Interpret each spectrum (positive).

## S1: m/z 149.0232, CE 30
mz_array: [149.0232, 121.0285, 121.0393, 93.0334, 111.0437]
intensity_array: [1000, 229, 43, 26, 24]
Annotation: Composition C8H5O3+; not identified further. Confidence 1.00. Elutes at 0.5 min.
Fragment ions: m/z 149.0232 C8H5O3+ (precursor); m/z 121.0285 C7H5O2+ (CO lost); m/z 93.0334 C6H5O+ (C2O2 lost)

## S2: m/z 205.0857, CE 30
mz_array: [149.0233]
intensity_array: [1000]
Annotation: Composition C12H13O3+; not identified further. Confidence 0.98. Elutes at 0.5 min.
Ranked candidates for C12H14O4 [M+H-H2O]+: Diethyl phthalate, CCOC(=O)c1ccccc1C(=O)OCC 0.29; something else 0.71
Fragment ions: m/z 149.0233 C8H5O3+ (C4H8 lost)

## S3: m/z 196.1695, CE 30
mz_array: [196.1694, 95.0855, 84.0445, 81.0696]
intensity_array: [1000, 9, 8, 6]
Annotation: Composition C12H22NO+; not identified further. Confidence 1.00. Elutes at 0.5 min.
Fragment ions: m/z 196.1694 C12H22NO+ (precursor); m/z 95.0855 C7H11+; m/z 84.0445 C4H6NO+; m/z 81.0696 C6H9+

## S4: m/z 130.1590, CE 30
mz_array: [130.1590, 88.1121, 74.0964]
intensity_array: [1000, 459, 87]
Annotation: Composition C8H20N+; not identified further. Likely class: Organonitrogen compounds. Confidence 1.00. Elutes at 0.5 min.
Fragment ions: m/z 130.1590 C8H20N+ (precursor); m/z 88.1121 C5H14N+ (C3H6 lost); m/z 74.0964 C4H12N+ (C4H8 lost)

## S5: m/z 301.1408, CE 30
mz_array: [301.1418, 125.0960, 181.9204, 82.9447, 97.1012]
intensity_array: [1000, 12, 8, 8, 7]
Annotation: Composition C16H22NaO4+; not identified further. Likely class: Benzene and substituted derivatives. This ion alone may not settle the call. Confidence 0.98. Elutes at 0.5 min.
Fragment ions: m/z 301.1418 C16H22NaO4+ (precursor); m/z 125.0960 C8H13O+; m/z 97.1012 C7H13+

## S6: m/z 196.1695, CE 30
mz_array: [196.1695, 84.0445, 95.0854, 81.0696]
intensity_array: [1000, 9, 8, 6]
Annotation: Composition C12H22NO+; not identified further. Confidence 1.00. Elutes at 0.5 min.
Fragment ions: m/z 196.1695 C12H22NO+ (precursor); m/z 95.0854 C7H11+; m/z 84.0445 C4H6NO+; m/z 81.0696 C6H9+

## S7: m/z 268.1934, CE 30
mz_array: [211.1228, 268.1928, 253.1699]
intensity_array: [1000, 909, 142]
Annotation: No annotation. Elutes at 0.5 min.

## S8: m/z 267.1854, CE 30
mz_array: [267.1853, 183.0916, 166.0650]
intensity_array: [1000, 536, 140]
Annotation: Composition C18H23N2+; not identified further. Confidence 1.00. Elutes at 0.5 min.
Ranked candidates for C18H22N2 [M+H]+: CC(C)CC(C)N=C1C=CC(=Nc2ccccc2)C=C1 0.30; CCC(C)C(C)N=C1C=CC(=Nc2ccccc2)C=C1 0.04; something else 0.66
Fragment ions: m/z 267.1853 C18H23N2+ (precursor); m/z 183.0916 C12H11N2+ (C6H12 lost); m/z 166.0650 C12H8N+

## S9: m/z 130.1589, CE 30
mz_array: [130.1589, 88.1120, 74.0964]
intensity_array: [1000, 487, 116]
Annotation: Composition C8H20N+; not identified further. Likely class: Organonitrogen compounds. Confidence 1.00. Elutes at 0.5 min.
Fragment ions: m/z 130.1589 C8H20N+ (precursor); m/z 88.1120 C5H14N+ (C3H6 lost); m/z 74.0964 C4H12N+ (C4H8 lost)

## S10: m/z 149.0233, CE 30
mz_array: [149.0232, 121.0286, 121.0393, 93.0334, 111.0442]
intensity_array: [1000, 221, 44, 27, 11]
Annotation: Composition C8H5O3+; not identified further. Possibly formed in the source. Confidence 1.00. Elutes at 0.5 min.
Fragment ions: m/z 149.0232 C8H5O3+ (precursor); m/z 121.0286 C7H5O2+ (CO lost); m/z 93.0334 C6H5O+ (C2O2 lost)

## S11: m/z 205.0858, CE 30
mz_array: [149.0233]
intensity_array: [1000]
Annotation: Composition C12H13O3+; not identified further. Confidence 0.99. Elutes at 0.6 min.
Fragment ions: m/z 149.0233 C8H5O3+ (C4H8 lost)

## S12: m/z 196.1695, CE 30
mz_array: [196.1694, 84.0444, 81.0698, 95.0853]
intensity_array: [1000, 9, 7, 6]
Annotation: Composition C12H22NO+; not identified further. Confidence 1.00. Elutes at 0.6 min.
Fragment ions: m/z 196.1694 C12H22NO+ (precursor); m/z 95.0853 C7H11+; m/z 84.0444 C4H6NO+; m/z 81.0698 C6H9+

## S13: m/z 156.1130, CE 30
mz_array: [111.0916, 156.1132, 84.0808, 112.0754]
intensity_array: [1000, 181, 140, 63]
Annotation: Likely formula C7H13N3O ([M+H]+, ion C7H14N3O+). Likely class: Carboxylic acids and derivatives. Confidence 0.71. Elutes at 0.6 min.
Fragment ions: m/z 156.1132 C7H14N3O+ (precursor); m/z 112.0754 C6H10NO+ (CH4N2 lost); m/z 111.0916 C6H11N2+ (CH3NO lost); m/z 84.0808 C5H10N+ (C2H4N2O lost)

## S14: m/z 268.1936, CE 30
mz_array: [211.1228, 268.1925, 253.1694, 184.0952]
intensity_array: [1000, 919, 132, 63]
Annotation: No annotation. Elutes at 0.6 min.

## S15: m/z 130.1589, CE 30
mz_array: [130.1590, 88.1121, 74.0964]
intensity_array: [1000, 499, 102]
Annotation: Composition C8H20N+; not identified further. Likely class: Organonitrogen compounds. Confidence 1.00. Elutes at 0.6 min.
Fragment ions: m/z 130.1590 C8H20N+ (precursor); m/z 88.1121 C5H14N+ (C3H6 lost); m/z 74.0964 C4H12N+ (C4H8 lost)

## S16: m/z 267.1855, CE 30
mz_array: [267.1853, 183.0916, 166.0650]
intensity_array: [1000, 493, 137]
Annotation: Composition C18H23N2+; not identified further. Confidence 1.00. Elutes at 0.6 min.
Ranked candidates for C18H22N2 [M+H]+: CC(C)CC(C)N=C1C=CC(=Nc2ccccc2)C=C1 0.30; CCC(C)C(C)N=C1C=CC(=Nc2ccccc2)C=C1 0.04; something else 0.66
Fragment ions: m/z 267.1853 C18H23N2+ (precursor); m/z 183.0916 C12H11N2+ (C6H12 lost); m/z 166.0650 C12H8N+

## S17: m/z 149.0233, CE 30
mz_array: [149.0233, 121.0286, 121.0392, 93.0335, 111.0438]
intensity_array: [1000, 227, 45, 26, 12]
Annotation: Composition C8H5O3+; not identified further. Possibly formed in the source. Confidence 1.00. Elutes at 0.6 min.
Fragment ions: m/z 149.0233 C8H5O3+ (precursor); m/z 121.0286 C7H5O2+ (CO lost); m/z 93.0335 C6H5O+ (C2O2 lost)

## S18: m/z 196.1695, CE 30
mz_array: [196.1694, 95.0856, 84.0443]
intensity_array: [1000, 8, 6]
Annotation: Composition C12H22NO+; not identified further. Confidence 0.99. Elutes at 0.6 min.
Fragment ions: m/z 196.1694 C12H22NO+ (precursor); m/z 95.0856 C7H11+; m/z 84.0443 C4H6NO+

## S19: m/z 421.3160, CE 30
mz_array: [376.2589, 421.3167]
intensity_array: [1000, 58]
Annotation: Not annotated. Elutes at 0.6 min.

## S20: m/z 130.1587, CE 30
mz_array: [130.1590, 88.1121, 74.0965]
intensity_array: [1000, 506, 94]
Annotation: Composition C8H20N+; not identified further. Likely class: Organonitrogen compounds. Confidence 1.00. Elutes at 0.6 min.
Fragment ions: m/z 130.1590 C8H20N+ (precursor); m/z 88.1121 C5H14N+ (C3H6 lost); m/z 74.0965 C4H12N+ (C4H8 lost)

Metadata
Sample origin: Homo sapiens
Instrument: Thermo Q Exactive HF hybrid Orbitrap
Study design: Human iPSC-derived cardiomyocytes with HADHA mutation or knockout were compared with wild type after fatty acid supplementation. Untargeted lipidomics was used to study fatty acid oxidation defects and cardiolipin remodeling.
Sample: genotype: HADHA mutant; material: iPSC-derived cardiomyocytes; method: reversed phase C18, positive mode; mass range: lowmz; time: 6 days; treatment: fatty acid supplementation
Study: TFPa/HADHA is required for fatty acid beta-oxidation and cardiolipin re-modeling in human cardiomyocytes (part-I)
